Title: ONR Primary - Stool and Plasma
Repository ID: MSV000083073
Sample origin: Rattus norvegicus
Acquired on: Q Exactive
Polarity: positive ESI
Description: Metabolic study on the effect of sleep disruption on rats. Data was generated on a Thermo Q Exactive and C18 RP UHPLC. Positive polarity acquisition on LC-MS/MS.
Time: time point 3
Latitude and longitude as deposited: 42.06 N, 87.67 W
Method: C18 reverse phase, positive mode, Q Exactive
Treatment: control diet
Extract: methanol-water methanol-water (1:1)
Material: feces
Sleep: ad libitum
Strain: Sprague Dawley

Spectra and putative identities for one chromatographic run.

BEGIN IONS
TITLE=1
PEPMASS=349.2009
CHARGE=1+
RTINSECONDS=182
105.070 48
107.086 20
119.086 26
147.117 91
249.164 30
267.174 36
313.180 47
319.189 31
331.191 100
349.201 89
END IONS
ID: The ion is best explained as C20H29O5+.
Assigned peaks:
- 105.070 C8H9+
- 107.086 C8H11+
- 119.086 C9H11+
- 147.117 C11H15+
- 249.164 C19H21+
- 267.174 C19H23O+ loss of CH6O4
- 313.180 C20H25O3+ loss of 2 H2O
- 331.191 C20H27O4+ loss of H2O
- 349.201 C20H29O5+ precursor

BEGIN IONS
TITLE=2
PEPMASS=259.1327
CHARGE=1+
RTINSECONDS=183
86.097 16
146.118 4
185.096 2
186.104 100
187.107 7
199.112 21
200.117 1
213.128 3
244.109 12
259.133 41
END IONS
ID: Level 4: C16H19O3+.
Assigned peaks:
- 186.104 C13H14O+•
- 199.112 C14H15O+ loss of C2H4O2
- 244.109 C15H16O3+•
- 259.133 C16H19O3+ precursor

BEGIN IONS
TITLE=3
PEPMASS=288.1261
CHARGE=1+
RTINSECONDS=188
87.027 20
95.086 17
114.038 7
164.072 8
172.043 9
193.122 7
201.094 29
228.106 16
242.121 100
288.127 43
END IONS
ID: The ion is C13H22NO4S+.
Assigned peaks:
- 87.027 C4H7S+
- 95.086 C7H11+
- 114.038 C5H8NS+
- 164.072 C9H10NO2+
- 172.043 C7H10NO2S+
- 193.122 C12H17O2+ loss of CH5NO2S
- 201.094 C10H17O2S+ loss of C3H5NO2
- 228.106 C11H18NO2S+ loss of C2H4O2
- 242.121 C12H20NO2S+ loss of CH2O2
- 288.127 C13H22NO4S+ precursor

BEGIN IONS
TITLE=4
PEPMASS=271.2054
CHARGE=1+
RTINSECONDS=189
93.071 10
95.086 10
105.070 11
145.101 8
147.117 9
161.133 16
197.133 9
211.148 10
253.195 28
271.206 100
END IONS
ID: The ion is C19H27O+. Likely class: Steroids and steroid derivatives.
Assigned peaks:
- 93.071 C7H9+
- 95.086 C7H11+
- 105.070 C8H9+
- 145.101 C11H13+
- 147.117 C11H15+
- 161.133 C12H17+
- 197.133 C15H17+ loss of C4H10O
- 211.148 C16H19+ loss of C3H8O
- 253.195 C19H25+ loss of H2O
- 271.206 C19H27O+ precursor

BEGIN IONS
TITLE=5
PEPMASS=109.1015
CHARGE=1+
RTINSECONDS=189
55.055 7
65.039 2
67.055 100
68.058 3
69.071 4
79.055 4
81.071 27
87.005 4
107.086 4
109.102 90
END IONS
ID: The ion is C8H13+.
Assigned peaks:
- 55.055 C4H7+ loss of C4H6
- 67.055 C5H7+ loss of C3H6
- 81.071 C6H9+ loss of C2H4
- 109.102 C8H13+ precursor

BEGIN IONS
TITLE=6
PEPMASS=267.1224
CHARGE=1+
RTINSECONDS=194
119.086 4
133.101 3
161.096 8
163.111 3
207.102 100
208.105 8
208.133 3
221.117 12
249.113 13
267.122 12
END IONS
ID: The ion is C14H19O5+.
Assigned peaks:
- 161.096 C11H13O+
- 207.102 C12H15O3+ loss of C2H4O2
- 221.117 C13H17O3+ loss of CH2O2
- 249.113 C14H17O4+ loss of H2O
- 267.122 C14H19O5+ precursor

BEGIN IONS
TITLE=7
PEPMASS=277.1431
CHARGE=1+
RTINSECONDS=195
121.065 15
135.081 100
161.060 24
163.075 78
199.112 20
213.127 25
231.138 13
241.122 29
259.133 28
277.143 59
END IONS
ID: The ion is C16H21O4+.
Assigned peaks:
- 121.065 C8H9O+
- 135.081 C9H11O+
- 161.060 C10H9O2+
- 163.075 C10H11O2+
- 199.112 C14H15O+ loss of C2H6O3
- 213.127 C15H17O+ loss of CH2O2 + H2O
- 231.138 C15H19O2+ loss of CH2O2
- 241.122 C16H17O2+ loss of 2 H2O
- 259.133 C16H19O3+ loss of H2O
- 277.143 C16H21O4+ precursor

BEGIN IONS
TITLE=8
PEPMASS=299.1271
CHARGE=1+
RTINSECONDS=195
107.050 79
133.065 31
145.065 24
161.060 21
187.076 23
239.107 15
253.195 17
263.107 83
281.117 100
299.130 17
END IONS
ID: Tentative: Enterolactone (C18H18O4, [M+H]+), O=C1OCC(Cc2cccc(O)c2)C1Cc1cccc(O)c1, or a close isomer.
Assigned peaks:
- 107.050 C7H7O+
- 133.065 C9H9O+
- 145.065 C10H9O+
- 161.060 C10H9O2+
- 187.076 C12H11O2+
- 239.107 C16H15O2+ loss of C2H4O2
- 263.107 C18H15O2+ loss of 2 H2O
- 281.117 C18H17O3+ loss of H2O
- 299.130 C18H19O4+ precursor

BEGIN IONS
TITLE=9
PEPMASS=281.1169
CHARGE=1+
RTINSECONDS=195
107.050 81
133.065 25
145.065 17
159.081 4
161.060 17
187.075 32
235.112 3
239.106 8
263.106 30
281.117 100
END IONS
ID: The ion is C18H17O3+.
Assigned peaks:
- 107.050 C7H7O+
- 133.065 C9H9O+
- 145.065 C10H9O+
- 159.081 C11H11O+
- 161.060 C10H9O2+
- 187.075 C12H11O2+ loss of C6H6O
- 235.112 C17H15O+ loss of CH2O2
- 239.106 C16H15O2+ loss of C2H2O
- 263.106 C18H15O2+ loss of H2O
- 281.117 C18H17O3+ precursor

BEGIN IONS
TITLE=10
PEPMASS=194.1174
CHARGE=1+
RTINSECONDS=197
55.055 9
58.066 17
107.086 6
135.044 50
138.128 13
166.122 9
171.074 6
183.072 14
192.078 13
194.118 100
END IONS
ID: The ion is C11H16NO2+.
Assigned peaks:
- 55.055 C4H7+
- 58.066 C3H8N+
- 107.086 C8H11+ loss of C3H5NO2
- 135.044 C8H7O2+ loss of C3H9N
- 138.128 C9H16N+ loss of C2O2
- 166.122 C10H16NO+ loss of CO
- 194.118 C11H16NO2+ precursor

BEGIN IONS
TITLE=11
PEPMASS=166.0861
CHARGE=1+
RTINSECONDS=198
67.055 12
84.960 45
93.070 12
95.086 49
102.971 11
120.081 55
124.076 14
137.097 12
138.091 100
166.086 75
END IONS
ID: The ion is C9H12NO2+.
Assigned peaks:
- 67.055 C5H7+ loss of C4H5NO2
- 93.070 C7H9+ loss of C2H3NO2
- 95.086 C7H11+ loss of C2HNO2
- 120.081 C8H10N+ loss of CH2O2
- 124.076 C7H10NO+ loss of C2H2O
- 138.091 C8H12NO+ loss of CO
- 166.086 C9H12NO2+ precursor

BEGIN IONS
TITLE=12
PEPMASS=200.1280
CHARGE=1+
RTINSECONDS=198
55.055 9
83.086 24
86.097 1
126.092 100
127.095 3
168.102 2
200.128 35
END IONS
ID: Ion C10H18NO3+, likely [M+H]+ of C10H17NO3; structure open.
Assigned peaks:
- 55.055 C4H7+
- 83.086 C6H11+
- 126.092 C7H12NO+ loss of C3H6O2
- 200.128 C10H18NO3+ precursor

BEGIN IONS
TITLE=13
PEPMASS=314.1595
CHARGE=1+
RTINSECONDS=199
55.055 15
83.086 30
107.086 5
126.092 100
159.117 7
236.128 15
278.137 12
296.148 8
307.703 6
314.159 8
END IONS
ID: The ion is C15H24NO6+.
Assigned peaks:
- 55.055 C4H7+
- 83.086 C6H11+
- 107.086 C8H11+
- 126.092 C7H12NO+
- 159.117 C12H15+
- 236.128 C13H18NO3+ loss of C2H6O3
- 314.159 C15H24NO6+ precursor

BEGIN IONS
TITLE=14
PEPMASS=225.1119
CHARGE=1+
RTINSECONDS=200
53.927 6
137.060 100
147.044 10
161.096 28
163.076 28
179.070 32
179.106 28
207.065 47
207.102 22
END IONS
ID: Ion C12H17O4+, likely [M+H]+ of C12H16O4; structure open.
Assigned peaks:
- 137.060 C8H9O2+ loss of C4H8O2
- 147.044 C9H7O2+ loss of C3H10O2
- 161.096 C11H13O+ loss of CH2O2 + H2O
- 163.076 C10H11O2+ loss of C2H6O2
- 179.070 C10H11O3+ loss of C2H6O
- 179.106 C11H15O2+ loss of CH2O2
- 207.102 C12H15O3+ loss of H2O

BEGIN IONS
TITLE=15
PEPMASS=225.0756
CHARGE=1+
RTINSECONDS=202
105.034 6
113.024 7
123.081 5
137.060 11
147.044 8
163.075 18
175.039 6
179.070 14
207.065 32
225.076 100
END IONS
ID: Ion C11H13O5+, likely [M+H]+ of C11H12O5; structure open.
Assigned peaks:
- 105.034 C7H5O+
- 113.024 C5H5O3+
- 123.081 C8H11O+
- 137.060 C8H9O2+ loss of C3H4O3
- 147.044 C9H7O2+ loss of C2H6O3
- 163.075 C10H11O2+ loss of CH2O3
- 175.039 C10H7O3+ loss of CH6O2
- 179.070 C10H11O3+ loss of CH2O2
- 207.065 C11H11O4+ loss of H2O
- 225.076 C11H13O5+ precursor
Ranked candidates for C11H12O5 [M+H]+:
- Multiforisin A, CC=Cc1oc(=O)c(CO)c(OC)c1C=O 0.27
- Erinaceolactone F, COc1cc2c(c(O)c1CCO)COC2=O 0.13
- other 0.60

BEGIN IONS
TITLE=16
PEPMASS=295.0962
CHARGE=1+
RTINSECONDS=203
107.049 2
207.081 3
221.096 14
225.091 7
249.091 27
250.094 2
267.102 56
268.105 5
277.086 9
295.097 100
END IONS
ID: The ion is C18H15O4+.
Assigned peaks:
- 107.049 C7H7O+
- 207.081 C15H11O+ loss of C3H4O3
- 221.096 C16H13O+ loss of C2H2O3
- 225.091 C15H13O2+ loss of C3H2O2
- 249.091 C17H13O2+ loss of CH2O2
- 267.102 C17H15O3+ loss of CO
- 277.086 C18H13O3+ loss of H2O
- 295.097 C18H15O4+ precursor

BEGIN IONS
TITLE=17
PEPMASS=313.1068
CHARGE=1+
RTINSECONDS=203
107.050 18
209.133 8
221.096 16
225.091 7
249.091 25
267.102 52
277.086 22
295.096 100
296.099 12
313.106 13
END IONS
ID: The ion is C18H17O5+.
Assigned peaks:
- 107.050 C7H7O+
- 221.096 C16H13O+ loss of C2H4O4
- 225.091 C15H13O2+ loss of C3H4O3
- 249.091 C17H13O2+ loss of CH2O2 + H2O
- 267.102 C17H15O3+ loss of CH2O2
- 277.086 C18H13O3+ loss of 2 H2O
- 295.096 C18H15O4+ loss of H2O
- 313.106 C18H17O5+ precursor

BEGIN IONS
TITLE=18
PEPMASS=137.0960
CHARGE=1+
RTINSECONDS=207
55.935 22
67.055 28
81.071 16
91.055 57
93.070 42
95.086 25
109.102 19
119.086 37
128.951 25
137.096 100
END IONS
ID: The ion is C9H13O+.
Assigned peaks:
- 67.055 C5H7+ loss of C4H6O
- 81.071 C6H9+ loss of C3H4O
- 91.055 C7H7+ loss of C2H6O
- 93.070 C7H9+ loss of C2H4O
- 95.086 C7H11+ loss of C2H2O
- 109.102 C8H13+ loss of CO
- 119.086 C9H11+ loss of H2O
- 137.096 C9H13O+ precursor

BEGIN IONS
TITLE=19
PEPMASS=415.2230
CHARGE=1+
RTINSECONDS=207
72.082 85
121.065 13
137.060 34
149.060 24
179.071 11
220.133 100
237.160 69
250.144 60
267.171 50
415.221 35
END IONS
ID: Ion C23H31N2O5+, likely [M+H]+ of C23H30N2O5; structure open. Likely class: Phenols.
Assigned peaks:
- 72.082 C4H10N+
- 121.065 C8H9O+
- 137.060 C8H9O2+
- 149.060 C9H9O2+
- 179.071 C10H11O3+
- 220.133 C13H18NO2+
- 237.160 C13H21N2O2+
- 250.144 C14H20NO3+
- 267.171 C14H23N2O3+
- 415.221 C23H31N2O5+ precursor
Ranked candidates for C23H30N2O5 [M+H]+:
- COc1cc(CCC(=O)NCCCCNC(=O)CCc2ccc(O)cc2)ccc1O (in silico) 0.20
- other 0.80

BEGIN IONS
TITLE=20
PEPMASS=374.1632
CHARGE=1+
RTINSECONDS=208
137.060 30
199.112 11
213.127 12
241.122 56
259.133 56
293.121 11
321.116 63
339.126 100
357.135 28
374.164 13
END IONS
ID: Ion C17H28NO6S+, likely [M+NH4]+ of C17H24O6S; structure open.
Assigned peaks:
- 137.060 C8H9O2+
- 199.112 C14H15O+
- 213.127 C15H17O+
- 241.122 C16H17O2+
- 259.133 C16H19O3+
- 293.121 C16H21O3S+ loss of CH7NO3
- 321.116 C17H21O4S+ loss of 2 H2O + NH3
- 339.126 C17H23O5S+ loss of H2O + NH3
- 374.164 C17H28NO6S+ precursor

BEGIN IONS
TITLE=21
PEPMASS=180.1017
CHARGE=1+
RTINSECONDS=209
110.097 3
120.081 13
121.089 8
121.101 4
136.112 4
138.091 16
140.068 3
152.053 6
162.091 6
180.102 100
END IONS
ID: The ion is C10H14NO2+.
Assigned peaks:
- 110.097 C7H12N+ loss of C3H2O2
- 120.081 C8H10N+ loss of C2H4O2
- 121.089 C8H11N+•
- 121.101 C9H13+ loss of CHNO2
- 136.112 C9H14N+ loss of CO2
- 138.091 C8H12NO+ loss of C2H2O
- 162.091 C10H12NO+ loss of H2O
- 180.102 C10H14NO2+ precursor

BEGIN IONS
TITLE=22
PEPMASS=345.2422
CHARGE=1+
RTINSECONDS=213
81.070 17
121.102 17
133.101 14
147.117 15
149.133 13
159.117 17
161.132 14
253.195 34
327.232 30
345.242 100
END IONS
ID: The ion is C22H33O3+.
Assigned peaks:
- 81.070 C6H9+
- 121.102 C9H13+
- 133.101 C10H13+
- 147.117 C11H15+
- 149.133 C11H17+
- 159.117 C12H15+
- 161.132 C12H17+
- 253.195 C19H25+ loss of C3H8O3
- 327.232 C22H31O2+ loss of H2O
- 345.242 C22H33O3+ precursor
Ranked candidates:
- Dinorhyocholic acid, CC(C(=O)O)C1CCC2C3C(O)C(O)C4CC(O)CCC4(C)C3CCC12C as [M+H-2H2O]+ 0.17
- CC1C(=O)OC2CC3C4CCC5CC6OC6CC5(C)C4CCC3(C)C21 as [M+H]+ 0.09
- CC1C(=O)OC2CC3C4CCC5CC(O)C(O)CC5(C)C4CCC3(C)C21 as [M+H-H2O]+ 0.07
- CC(C(=O)O)C1CCC2C3CC(=O)C45CC4CCC5(C)C3CCC12C as [M+H]+ 0.04
- CC1C(=O)OC2CC3C4CCC5CC(=O)CCC5(C)C4CCC3(C)C21 as [M+H]+ 0.04
- other 0.59

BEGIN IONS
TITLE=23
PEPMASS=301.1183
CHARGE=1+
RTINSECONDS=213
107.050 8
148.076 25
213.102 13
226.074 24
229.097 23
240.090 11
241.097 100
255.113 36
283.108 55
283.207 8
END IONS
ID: Ion C16H17N2O4+, likely [M+H]+ of C16H16N2O4; structure open.
Assigned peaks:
- 107.050 C7H7O+
- 148.076 C9H10NO+
- 213.102 C13H13N2O+ loss of C3H4O3
- 226.074 C13H10N2O2+•
- 229.097 C13H13N2O2+ loss of C3H4O2
- 240.090 C14H12N2O2+•
- 241.097 C14H13N2O2+ loss of C2H4O2
- 255.113 C15H15N2O2+ loss of CH2O2
- 283.108 C16H15N2O3+ loss of H2O
Ranked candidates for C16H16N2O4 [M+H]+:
- C=CC1=C(C)C(=CC2=NC(=O)C(CCC(=O)O)=C2C)NC1=O 0.16
- other 0.84

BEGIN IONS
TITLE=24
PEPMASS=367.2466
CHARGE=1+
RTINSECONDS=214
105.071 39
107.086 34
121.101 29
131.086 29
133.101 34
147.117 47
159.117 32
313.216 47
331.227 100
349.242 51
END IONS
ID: Ion C21H35O5+, likely [M+H]+ of C21H34O5; structure open. Likely class: Steroids and steroid derivatives.
Assigned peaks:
- 105.071 C8H9+
- 107.086 C8H11+
- 121.101 C9H13+
- 131.086 C10H11+
- 133.101 C10H13+
- 147.117 C11H15+
- 159.117 C12H15+
- 313.216 C21H29O2+ loss of 3 H2O
- 331.227 C21H31O3+ loss of 2 H2O
Ranked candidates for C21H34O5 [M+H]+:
- Cortolone, CC12CCC(O)CC1CCC1C2C(=O)CC2(C)C1CCC2(O)C(O)CO 0.19
- CC12CC(=O)C3C(CCC4C(O)C(O)CCC43C)C1CCC2C(O)CO (in silico) 0.03
- other 0.78

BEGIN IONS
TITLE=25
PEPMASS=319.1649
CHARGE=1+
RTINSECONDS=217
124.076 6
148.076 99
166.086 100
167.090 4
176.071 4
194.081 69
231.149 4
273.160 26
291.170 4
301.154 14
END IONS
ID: Ion C17H23N2O4+, likely [M+H]+ of C17H22N2O4; structure open.
Assigned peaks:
- 124.076 C7H10NO+
- 148.076 C9H10NO+
- 166.086 C9H12NO2+
- 176.071 C10H10NO2+
- 194.081 C10H12NO3+
- 231.149 C14H19N2O+ loss of C3H4O3
- 273.160 C16H21N2O2+ loss of CH2O2
- 291.170 C16H23N2O3+ loss of CO

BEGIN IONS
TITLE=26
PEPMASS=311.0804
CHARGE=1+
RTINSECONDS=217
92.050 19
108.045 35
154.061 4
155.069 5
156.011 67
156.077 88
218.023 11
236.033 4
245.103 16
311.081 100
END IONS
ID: Putatively Sulfadimethoxine (C12H14N4O4S, [M+H]+): COc1cc(NS(=O)(=O)c2ccc(N)cc2)nc(OC)n1 Ambiguous: Sulfadoxine (COc1ncnc(NS(=O)(=O)c2ccc(N)cc2)c1OC) fits too.
Assigned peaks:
- 92.050 C6H6N+
- 108.045 C6H6NO+
- 154.061 C6H8N3O2+
- 156.011 C6H6NO2S+
- 156.077 C6H10N3O2+
- 218.023 C6H8N3O4S+ loss of C6H7N
- 245.103 C12H13N4O2+ loss of H2O2S
- 311.081 C12H15N4O4S+ precursor

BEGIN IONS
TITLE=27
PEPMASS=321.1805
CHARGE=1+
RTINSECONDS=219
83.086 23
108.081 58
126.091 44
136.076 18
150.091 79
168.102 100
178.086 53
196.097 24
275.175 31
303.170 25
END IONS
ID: Ion C17H25N2O4+, likely [M+H]+ of C17H24N2O4; structure open.
Assigned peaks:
- 83.086 C6H11+
- 108.081 C7H10N+
- 126.091 C7H12NO+
- 136.076 C8H10NO+
- 150.091 C9H12NO+
- 168.102 C9H14NO2+
- 178.086 C10H12NO2+
- 196.097 C10H14NO3+
- 275.175 C16H23N2O2+ loss of CH2O2
- 303.170 C17H23N2O3+ loss of H2O

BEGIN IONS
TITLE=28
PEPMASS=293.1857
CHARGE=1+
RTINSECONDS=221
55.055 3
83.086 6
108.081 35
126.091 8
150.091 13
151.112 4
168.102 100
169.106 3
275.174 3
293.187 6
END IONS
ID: The ion is C16H25N2O3+.
Assigned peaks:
- 83.086 C6H11+
- 108.081 C7H10N+
- 126.091 C7H12NO+
- 150.091 C9H12NO+
- 168.102 C9H14NO2+
- 293.187 C16H25N2O3+ precursor

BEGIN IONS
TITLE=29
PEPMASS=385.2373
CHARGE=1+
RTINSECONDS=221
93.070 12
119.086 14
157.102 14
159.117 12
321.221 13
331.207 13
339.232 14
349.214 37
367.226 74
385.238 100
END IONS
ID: The ion is C24H33O4+. Likely class: Steroids and steroid derivatives.
Assigned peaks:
- 93.070 C7H9+
- 119.086 C9H11+
- 157.102 C12H13+
- 159.117 C12H15+
- 321.221 C23H29O+ loss of CH2O2 + H2O
- 331.207 C24H27O+ loss of 3 H2O
- 339.232 C23H31O2+ loss of CH2O2
- 367.226 C24H31O3+ loss of H2O
- 385.238 C24H33O4+ precursor
Ranked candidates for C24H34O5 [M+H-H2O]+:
- CC(CCC(=O)O)C1CCC2C3CC(=O)C4CC(=O)CCC4(C)C3CC(=O)C12C 0.07
- Dehydrocholic acid, CC(CCC(=O)O)C1CCC2C3C(=O)CC4CC(=O)CCC4(C)C3CC(=O)C12C 0.06
- 3,12,15-Trioxo-5beta-cholan-24-oic Acid, CC(CCC(=O)O)C1CC(=O)C2C3CCC4CC(=O)CCC4(C)C3CC(=O)C12C 0.03
- other 0.84

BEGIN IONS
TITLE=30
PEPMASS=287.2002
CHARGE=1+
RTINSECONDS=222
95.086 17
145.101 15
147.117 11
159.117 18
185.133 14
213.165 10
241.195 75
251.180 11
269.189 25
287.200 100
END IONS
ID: The ion is C19H27O2+.
Assigned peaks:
- 95.086 C7H11+
- 145.101 C11H13+
- 147.117 C11H15+
- 159.117 C12H15+
- 185.133 C14H17+
- 213.165 C16H21+ loss of C3H6O2
- 241.195 C18H25+ loss of CH2O2
- 251.180 C19H23+ loss of 2 H2O
- 287.200 C19H27O2+ precursor

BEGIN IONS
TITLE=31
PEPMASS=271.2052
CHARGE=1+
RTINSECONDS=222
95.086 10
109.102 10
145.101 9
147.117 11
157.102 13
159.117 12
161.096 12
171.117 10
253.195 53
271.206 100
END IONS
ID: The ion is C19H27O+. Likely class: Steroids and steroid derivatives.
Assigned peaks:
- 95.086 C7H11+
- 109.102 C8H13+
- 145.101 C11H13+
- 147.117 C11H15+
- 157.102 C12H13+
- 159.117 C12H15+
- 161.096 C11H13O+
- 171.117 C13H15+
- 253.195 C19H25+ loss of H2O
- 271.206 C19H27O+ precursor

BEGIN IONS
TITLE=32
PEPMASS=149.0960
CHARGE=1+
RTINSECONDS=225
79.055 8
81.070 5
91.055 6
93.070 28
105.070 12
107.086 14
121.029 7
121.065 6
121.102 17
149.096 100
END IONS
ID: The ion is C10H13O+.
Assigned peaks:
- 79.055 C6H7+ loss of C4H6O
- 81.070 C6H9+ loss of C4H4O
- 91.055 C7H7+ loss of C3H6O
- 93.070 C7H9+ loss of C3H4O
- 105.070 C8H9+ loss of C2H4O
- 107.086 C8H11+ loss of C2H2O
- 121.065 C8H9O+ loss of C2H4
- 121.102 C9H13+ loss of CO
- 149.096 C10H13O+ precursor

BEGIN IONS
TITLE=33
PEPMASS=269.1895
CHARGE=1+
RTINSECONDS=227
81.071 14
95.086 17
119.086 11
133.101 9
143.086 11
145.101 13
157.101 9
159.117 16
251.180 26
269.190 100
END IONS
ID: The ion is C19H25O+.
Assigned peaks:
- 81.071 C6H9+
- 95.086 C7H11+
- 119.086 C9H11+
- 133.101 C10H13+
- 143.086 C11H11+
- 145.101 C11H13+
- 157.101 C12H13+
- 159.117 C12H15+
- 251.180 C19H23+ loss of H2O
- 269.190 C19H25O+ precursor

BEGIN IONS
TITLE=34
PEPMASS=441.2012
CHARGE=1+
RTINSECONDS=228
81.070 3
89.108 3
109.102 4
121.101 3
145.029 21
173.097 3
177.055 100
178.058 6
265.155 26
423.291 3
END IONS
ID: Level 3: C24H28N2O6 | [M+H]+ | Diferuloyl putrescine or isomer | COc1cc(C=CC(=O)NCCCCNC(=O)C=Cc2ccc(O)c(OC)c2)ccc1O. Class: Benzenoids > Phenols.
Assigned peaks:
- 145.029 C9H5O2+
- 177.055 C10H9O3+
- 265.155 C14H21N2O3+

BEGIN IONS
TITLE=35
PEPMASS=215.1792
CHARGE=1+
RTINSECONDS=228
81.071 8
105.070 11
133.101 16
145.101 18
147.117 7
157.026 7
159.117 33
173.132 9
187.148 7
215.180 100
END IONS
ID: The ion is C16H23+.
Assigned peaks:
- 81.071 C6H9+
- 105.070 C8H9+
- 133.101 C10H13+ loss of C6H10
- 145.101 C11H13+ loss of C5H10
- 147.117 C11H15+ loss of C5H8
- 159.117 C12H15+ loss of C4H8
- 173.132 C13H17+ loss of C3H6
- 187.148 C14H19+ loss of C2H4
- 215.180 C16H23+ precursor

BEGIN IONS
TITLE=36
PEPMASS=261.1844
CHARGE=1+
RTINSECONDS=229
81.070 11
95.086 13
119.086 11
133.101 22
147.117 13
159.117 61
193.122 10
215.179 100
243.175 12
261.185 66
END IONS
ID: The ion is C17H25O2+.
Assigned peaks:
- 81.070 C6H9+
- 95.086 C7H11+
- 119.086 C9H11+
- 133.101 C10H13+
- 147.117 C11H15+
- 159.117 C12H15+
- 193.122 C12H17O2+ loss of C5H8
- 215.179 C16H23+ loss of CH2O2
- 243.175 C17H23O+ loss of H2O
- 261.185 C17H25O2+ precursor

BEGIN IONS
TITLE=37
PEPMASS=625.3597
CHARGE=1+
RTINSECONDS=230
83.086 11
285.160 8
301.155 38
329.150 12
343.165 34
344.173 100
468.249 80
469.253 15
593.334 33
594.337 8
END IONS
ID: Ion C34H49N4O7+, likely [M+H]+ of C34H48N4O7; structure open. Likely class: Tetrapyrroles and derivatives.
Assigned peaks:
- 83.086 C6H11+
- 285.160 C17H21N2O2+
- 301.155 C17H21N2O3+
- 329.150 C18H21N2O4+
- 343.165 C16H25NO7+•
- 344.173 C19H24N2O4+•
- 468.249 C26H34N3O5+
- 593.334 C33H45N4O6+ loss of CH4O

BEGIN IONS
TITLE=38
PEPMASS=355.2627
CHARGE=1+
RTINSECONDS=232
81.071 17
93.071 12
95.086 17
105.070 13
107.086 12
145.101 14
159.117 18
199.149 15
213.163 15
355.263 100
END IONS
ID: The ion is C24H35O2+. Likely class: Steroids and steroid derivatives.
Assigned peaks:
- 81.071 C6H9+
- 93.071 C7H9+
- 95.086 C7H11+
- 105.070 C8H9+
- 107.086 C8H11+
- 145.101 C11H13+
- 159.117 C12H15+
- 199.149 C15H19+
- 355.263 C24H35O2+ precursor
